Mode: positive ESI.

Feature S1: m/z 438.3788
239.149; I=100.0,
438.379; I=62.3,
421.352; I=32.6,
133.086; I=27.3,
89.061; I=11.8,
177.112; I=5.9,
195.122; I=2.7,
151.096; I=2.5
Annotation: Ion C23H52NO6+, likely [M+NH4]+ of C23H48O6; structure open. Retention time: 127 s.
Candidates for C23H48O6 [M+NH4]+, with the chance of each: 0.20 2-[2-[2-[2-(2-tridecoxyethoxy)ethoxy]ethoxy]ethoxy]ethanol, CCCCCCCCCCCCCOCCOCCOCCOCCOCCO; 0.08 CCCCCCCCCCCC(C)OCCOCCOCCOCCOCCO (in silico); 0.03 CC(C)CC(C)CCCC(C)CCOCCOCCOCCOCCOCCO; 0.69 something else
Peaks: 239.149 = C10H23O6+ (C13H29N lost); 421.352 = C23H49O6+ (NH3 lost); 438.379 = precursor

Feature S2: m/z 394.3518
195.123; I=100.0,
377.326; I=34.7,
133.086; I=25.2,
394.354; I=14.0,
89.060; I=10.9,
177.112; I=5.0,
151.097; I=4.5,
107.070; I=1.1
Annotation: Ion C21H48NO5+, likely [M+NH4]+ of C21H44O5; structure open. Retention time: 130 s.
Candidates for C21H44O5 [M+NH4]+, with the chance of each: 0.26 2-[2-[2-(2-tridecoxyethoxy)ethoxy]ethoxy]ethanol, CCCCCCCCCCCCCOCCOCCOCCOCCO; 0.03 2-[2-[2-[2-(11-methyldodecoxy)ethoxy]ethoxy]ethoxy]ethanol, CC(C)CCCCCCCCCCOCCOCCOCCOCCO; 0.71 something else
Peaks: 151.097 = C6H15O4+; 195.123 = C8H19O5+ (C13H29N lost); 377.326 = C21H45O5+ (NH3 lost); 394.354 = precursor

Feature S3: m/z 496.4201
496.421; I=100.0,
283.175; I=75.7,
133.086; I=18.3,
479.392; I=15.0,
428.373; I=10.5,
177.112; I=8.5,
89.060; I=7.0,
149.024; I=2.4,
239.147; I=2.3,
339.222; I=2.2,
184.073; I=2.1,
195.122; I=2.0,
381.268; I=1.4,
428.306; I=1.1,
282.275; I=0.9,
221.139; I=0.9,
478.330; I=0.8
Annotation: Ion C26H58NO7+, likely [M+NH4]+ of C26H54O7; structure open. Retention time: 148 s.
Candidates for C26H54O7 [M+NH4]+, with the chance of each: 0.30 3,6,9,12,15,18-Hexaoxadotriacontan-1-ol, CCCCCCCCCCCCCCOCCOCCOCCOCCOCCOCCO; 0.07 CCCCCCCCCCCCC(C)OCCOCCOCCOCCOCCOCCO (in silico); 0.63 something else
Peaks: 283.175 = C12H27O7+; 428.373 = C25H50NO4+ (CH8O3 lost); 479.392 = C26H55O7+ (NH3 lost); 496.421 = precursor

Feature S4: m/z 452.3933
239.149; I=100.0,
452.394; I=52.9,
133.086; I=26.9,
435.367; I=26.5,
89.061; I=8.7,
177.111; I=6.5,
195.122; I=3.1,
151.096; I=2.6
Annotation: Ion C24H54NO6+, likely [M+NH4]+ of C24H50O6; structure open. Retention time: 153 s.
Candidates for C24H50O6 [M+NH4]+, with the chance of each: 0.43 CCCCCCCCCCCCCCOCCOCCOCCOCCOCCO; 0.05 CCCCCCCCCCCCC(C)OCCOCCOCCOCCOCCO (in silico); 0.52 something else
Peaks: 239.149 = C10H23O6+; 435.367 = C24H51O6+ (NH3 lost); 452.394 = precursor

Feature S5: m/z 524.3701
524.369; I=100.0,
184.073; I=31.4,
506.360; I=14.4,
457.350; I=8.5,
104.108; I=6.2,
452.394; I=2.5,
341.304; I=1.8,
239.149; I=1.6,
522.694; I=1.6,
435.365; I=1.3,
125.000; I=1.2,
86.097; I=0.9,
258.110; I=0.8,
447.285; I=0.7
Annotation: Lipid: LPC 18:0 (C26H54NO7P, [M+H]+). Retention time: 153 s.
Peaks: 104.108 = C5H14NO+; 184.073 = C5H15NO4P+; 341.304 = C21H41O3+ (C5H14NO4P lost); 506.360 = C26H53NO6P+ (H2O lost); 524.369 = precursor

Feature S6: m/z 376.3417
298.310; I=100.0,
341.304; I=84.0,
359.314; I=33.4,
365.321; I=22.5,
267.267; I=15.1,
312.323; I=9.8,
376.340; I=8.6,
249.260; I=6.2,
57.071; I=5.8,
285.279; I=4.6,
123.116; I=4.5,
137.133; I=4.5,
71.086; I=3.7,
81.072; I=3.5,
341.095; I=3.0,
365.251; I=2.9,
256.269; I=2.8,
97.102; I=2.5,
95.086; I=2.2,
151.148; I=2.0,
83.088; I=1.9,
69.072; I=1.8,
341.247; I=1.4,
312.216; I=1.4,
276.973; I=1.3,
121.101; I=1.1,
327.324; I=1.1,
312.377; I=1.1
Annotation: Ion formula C21H46NO4+; adduct and structure open. Retention time: 224 s.
Peaks: 123.116 = C9H15+; 137.133 = C10H17+; 267.267 = C18H35O+ (C3H11NO3 lost); 285.279 = C18H37O2+ (C3H9NO2 lost); 298.310 = C19H40NO+ (C2H6O3 lost); 341.304 = C21H41O3+ (H2O + NH3 lost); 359.314 = C21H43O4+ (NH3 lost); 376.340 = precursor

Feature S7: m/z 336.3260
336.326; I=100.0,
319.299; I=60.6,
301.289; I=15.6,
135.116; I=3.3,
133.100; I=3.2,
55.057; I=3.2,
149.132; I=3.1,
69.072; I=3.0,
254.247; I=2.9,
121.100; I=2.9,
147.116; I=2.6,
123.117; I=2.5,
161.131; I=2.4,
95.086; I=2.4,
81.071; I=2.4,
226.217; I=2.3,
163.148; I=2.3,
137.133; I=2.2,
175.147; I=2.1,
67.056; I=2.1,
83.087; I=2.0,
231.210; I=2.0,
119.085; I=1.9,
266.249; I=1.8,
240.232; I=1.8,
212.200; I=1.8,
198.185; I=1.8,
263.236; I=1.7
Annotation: Ion formula C22H42NO+; adduct and structure open. Retention time: 235 s.
Peaks: 121.100 = C9H13+; 123.117 = C9H15+; 133.100 = C10H13+; 135.116 = C10H15+; 147.116 = C11H15+ (C11H27NO lost); 149.132 = C11H17+ (C11H25NO lost); 254.247 = C16H32NO+ (C6H10 lost); 301.289 = C22H37+ (H2O + NH3 lost); 319.299 = C22H39O+ (NH3 lost); 336.326 = precursor

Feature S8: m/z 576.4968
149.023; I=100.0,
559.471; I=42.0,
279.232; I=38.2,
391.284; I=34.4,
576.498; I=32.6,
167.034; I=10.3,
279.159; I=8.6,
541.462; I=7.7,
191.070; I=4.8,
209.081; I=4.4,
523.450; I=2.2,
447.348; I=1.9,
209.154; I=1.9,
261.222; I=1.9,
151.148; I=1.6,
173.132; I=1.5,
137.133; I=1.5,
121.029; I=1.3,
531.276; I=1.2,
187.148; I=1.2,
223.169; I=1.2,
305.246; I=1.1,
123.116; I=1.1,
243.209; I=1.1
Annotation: Ion C36H66NO4+, likely [M+NH4]+ of C36H62O4; structure open. Retention time: 240 s.
Peaks: 149.023 = C8H5O3+; 167.034 = C8H7O4+; 191.070 = C11H11O3+; 209.081 = C11H13O4+; 279.159 = C16H23O4+; 279.232 = C18H31O2+; 391.284 = C24H39O4+ (C12H27N lost); 541.462 = C36H61O3+ (H2O + NH3 lost); 559.471 = C36H63O4+ (NH3 lost); 576.498 = precursor

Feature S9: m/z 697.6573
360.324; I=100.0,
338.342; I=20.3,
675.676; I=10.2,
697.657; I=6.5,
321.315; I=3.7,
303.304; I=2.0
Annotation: Ion formula C44H86N2NaO2+; adduct and structure open. Retention time: 271 s.
Peaks: 338.342 = C22H44NO+; 697.657 = precursor

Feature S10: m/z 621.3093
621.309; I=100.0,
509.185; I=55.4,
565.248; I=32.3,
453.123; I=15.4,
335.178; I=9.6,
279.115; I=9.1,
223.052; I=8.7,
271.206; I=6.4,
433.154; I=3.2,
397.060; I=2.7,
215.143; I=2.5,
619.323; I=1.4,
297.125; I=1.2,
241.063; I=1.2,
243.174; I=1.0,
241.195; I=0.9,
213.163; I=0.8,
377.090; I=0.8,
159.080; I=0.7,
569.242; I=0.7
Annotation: Ion C33H51O7P2+, likely [M+H]+ of C33H50O7P2; structure open. Retention time: 289 s.
Candidates for C33H50O7P2 [M+H]+, with the chance of each: 0.30 CC(C)(C)c1ccc(OP2OCC3(CO2)COP(=O)(Oc2ccc(C(C)(C)C)cc2C(C)(C)C)OC3)c(C(C)(C)C)c1; 0.04 CC(C)(C)c1ccc(OP2(=O)OCC3(CO2)COP(=O)(c2ccc(C(C)(C)C)cc2C(C)(C)C)OC3)c(C(C)(C)C)c1 (in silico); 0.66 something else
Peaks: 215.143 = C15H19O+; 223.052 = C11H12O3P+; 271.206 = C19H27O+; 397.060 = C17H19O7P2+; 433.154 = C19H31O7P2+ (C14H20 lost); 453.123 = C21H27O7P2+ (C12H24 lost); 509.185 = C25H35O7P2+ (C8H16 lost); 565.248 = C29H43O7P2+ (C4H8 lost); 621.309 = precursor

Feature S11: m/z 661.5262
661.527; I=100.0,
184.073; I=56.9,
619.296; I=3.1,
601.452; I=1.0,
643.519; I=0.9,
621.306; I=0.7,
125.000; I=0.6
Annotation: Lipid: SM 31:1;O2 (C36H73N2O6P, [M+H]+). Sum composition; the individual chains are not resolved. Retention time: 292 s.
Peaks: 184.073 = C5H15NO4P+; 661.527 = precursor

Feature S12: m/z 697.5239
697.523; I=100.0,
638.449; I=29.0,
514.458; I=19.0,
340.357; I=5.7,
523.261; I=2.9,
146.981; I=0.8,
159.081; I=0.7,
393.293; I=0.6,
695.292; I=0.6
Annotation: Lipid SM 32:1;O2 (C37H75N2O6P, [M+Na]+); chains and positions are not fixed. Retention time: 324 s.
Peaks: 340.357 = C22H46NO+; 514.458 = C32H61NNaO2+ (C5H14NO4P lost); 638.449 = C34H66NNaO6P+ (C3H9N lost); 697.523 = precursor

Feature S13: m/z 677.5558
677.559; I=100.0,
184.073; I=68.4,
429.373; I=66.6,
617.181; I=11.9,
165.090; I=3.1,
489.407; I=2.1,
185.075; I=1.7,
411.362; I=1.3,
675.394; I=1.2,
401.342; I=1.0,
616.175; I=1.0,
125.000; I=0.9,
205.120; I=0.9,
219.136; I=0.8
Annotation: Level 3: SM 32:0;O2 | C37H77N2O6P | [M+H]+. Retention time: 331 s.
Peaks: 184.073 = C5H15NO4P+; 677.559 = precursor

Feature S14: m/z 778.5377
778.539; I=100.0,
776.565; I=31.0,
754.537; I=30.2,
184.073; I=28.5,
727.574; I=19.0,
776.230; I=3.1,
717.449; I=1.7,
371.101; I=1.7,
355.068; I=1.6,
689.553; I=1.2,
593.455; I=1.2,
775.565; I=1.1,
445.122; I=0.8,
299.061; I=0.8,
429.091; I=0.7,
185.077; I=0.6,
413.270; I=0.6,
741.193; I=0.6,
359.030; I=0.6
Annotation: PC 36:6, C44H76NO8P, [M+H]+; phosphatidylcholine by its class-specific fragments. Sum composition; the individual chains are not resolved. Retention time: 337 s.
Peaks: 184.073 = C5H15NO4P+; 778.539 = precursor

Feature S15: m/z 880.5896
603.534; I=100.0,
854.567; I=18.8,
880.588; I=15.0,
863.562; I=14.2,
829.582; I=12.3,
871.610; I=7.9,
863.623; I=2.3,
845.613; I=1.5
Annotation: [M+NH4]+ of PI 36:2, C45H83O13P (rule-based lipid annotation). Retention time: 350 s.
Peaks: 603.534 = C39H71O4+; 863.562 = C45H84O13P+ (NH3 lost); 880.588 = precursor

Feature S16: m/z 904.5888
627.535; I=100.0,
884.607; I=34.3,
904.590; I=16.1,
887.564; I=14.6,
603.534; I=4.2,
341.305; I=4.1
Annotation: PI 38:4, C47H83O13P, [M+NH4]+; phosphatidylinositol by its class-specific fragments. Only the total of carbons and double bonds is known. Retention time: 350 s.
Peaks: 341.305 = C21H41O3+; 603.534 = C39H71O4+; 627.535 = C41H71O4+; 887.564 = C47H84O13P+ (NH3 lost); 904.590 = precursor

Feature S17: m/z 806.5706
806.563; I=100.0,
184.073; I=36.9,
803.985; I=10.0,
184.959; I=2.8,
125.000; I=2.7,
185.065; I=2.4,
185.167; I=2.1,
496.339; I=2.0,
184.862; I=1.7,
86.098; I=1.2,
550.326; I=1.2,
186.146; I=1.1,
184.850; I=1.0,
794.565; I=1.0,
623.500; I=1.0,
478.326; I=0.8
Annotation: [M+H]+ of PC 38:6, C46H80NO8P (rule-based lipid annotation). Retention time: 376 s.
Peaks: 125.000 = C2H6O4P+; 184.073 = C5H15NO4P+; 496.339 = C24H51NO7P+; 806.563 = precursor

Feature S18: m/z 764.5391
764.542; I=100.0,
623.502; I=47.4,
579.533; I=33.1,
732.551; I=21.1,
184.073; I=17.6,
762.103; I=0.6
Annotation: [M+H]+ of PS 34:0, C40H78NO10P (rule-based lipid annotation). Sum composition; the individual chains are not resolved. Retention time: 377 s.
Peaks: 579.533 = C37H71O4+ (C3H8NO6P lost); 623.502 = C34H72O7P+ (C6H7NO3 lost); 764.542 = precursor

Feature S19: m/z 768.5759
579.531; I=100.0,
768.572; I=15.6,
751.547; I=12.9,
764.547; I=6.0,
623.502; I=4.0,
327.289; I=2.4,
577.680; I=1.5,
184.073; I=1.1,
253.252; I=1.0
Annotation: Fragments are those of a phosphatidylglycerol (or its isomer BMP). Mass fits PG 34:0, C40H79O10P, as [M+NH4]+. Retention time: 377 s.
Peaks: 579.531 = C37H71O4+ (C3H12NO6P lost); 751.547 = C40H80O10P+ (NH3 lost); 768.572 = precursor

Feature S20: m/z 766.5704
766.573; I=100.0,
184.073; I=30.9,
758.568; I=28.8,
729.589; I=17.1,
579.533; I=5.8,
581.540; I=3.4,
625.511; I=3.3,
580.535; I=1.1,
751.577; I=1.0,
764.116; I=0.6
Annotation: [M+H]+ of PC O-36:5, C44H80NO7P (rule-based lipid annotation). Retention time: 381 s.
Peaks: 184.073 = C5H15NO4P+; 579.533 = C37H71O4+ (C7H10NO3P lost); 766.573 = precursor

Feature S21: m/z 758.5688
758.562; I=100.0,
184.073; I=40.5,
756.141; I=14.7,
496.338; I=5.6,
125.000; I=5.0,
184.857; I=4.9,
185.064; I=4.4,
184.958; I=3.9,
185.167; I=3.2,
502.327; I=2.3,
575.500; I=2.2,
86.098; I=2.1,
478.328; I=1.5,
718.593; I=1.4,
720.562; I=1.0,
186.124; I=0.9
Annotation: PC 34:2, C42H80NO8P, [M+H]+; phosphatidylcholine by its class-specific fragments. Retention time: 382 s.
Peaks: 125.000 = C2H6O4P+; 184.073 = C5H15NO4P+; 496.338 = C24H51NO7P+; 502.327 = C26H49NO6P+; 575.500 = C37H67O4+ (C5H14NO4P lost); 758.562 = precursor

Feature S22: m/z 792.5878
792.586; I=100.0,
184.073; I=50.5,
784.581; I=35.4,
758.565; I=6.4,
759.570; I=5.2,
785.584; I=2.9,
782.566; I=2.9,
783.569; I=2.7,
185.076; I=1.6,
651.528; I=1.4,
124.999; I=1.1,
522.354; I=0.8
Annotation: [M+H]+ of PC O-38:6, C46H82NO7P (rule-based lipid annotation). Sum composition; the individual chains are not resolved. Retention time: 391 s.
Peaks: 184.073 = C5H15NO4P+; 758.565 = C46H79O6P+•; 792.586 = precursor

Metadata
Organism: Homo sapiens
Study design: Human plasma lipidomics after dietary interventions: a saturated versus monounsaturated fat diet for 4 weeks, or overfeeding for 2 weeks. Runs are mostly individual plasma samples plus reference pooled samples.
Sample: material: plasma
Data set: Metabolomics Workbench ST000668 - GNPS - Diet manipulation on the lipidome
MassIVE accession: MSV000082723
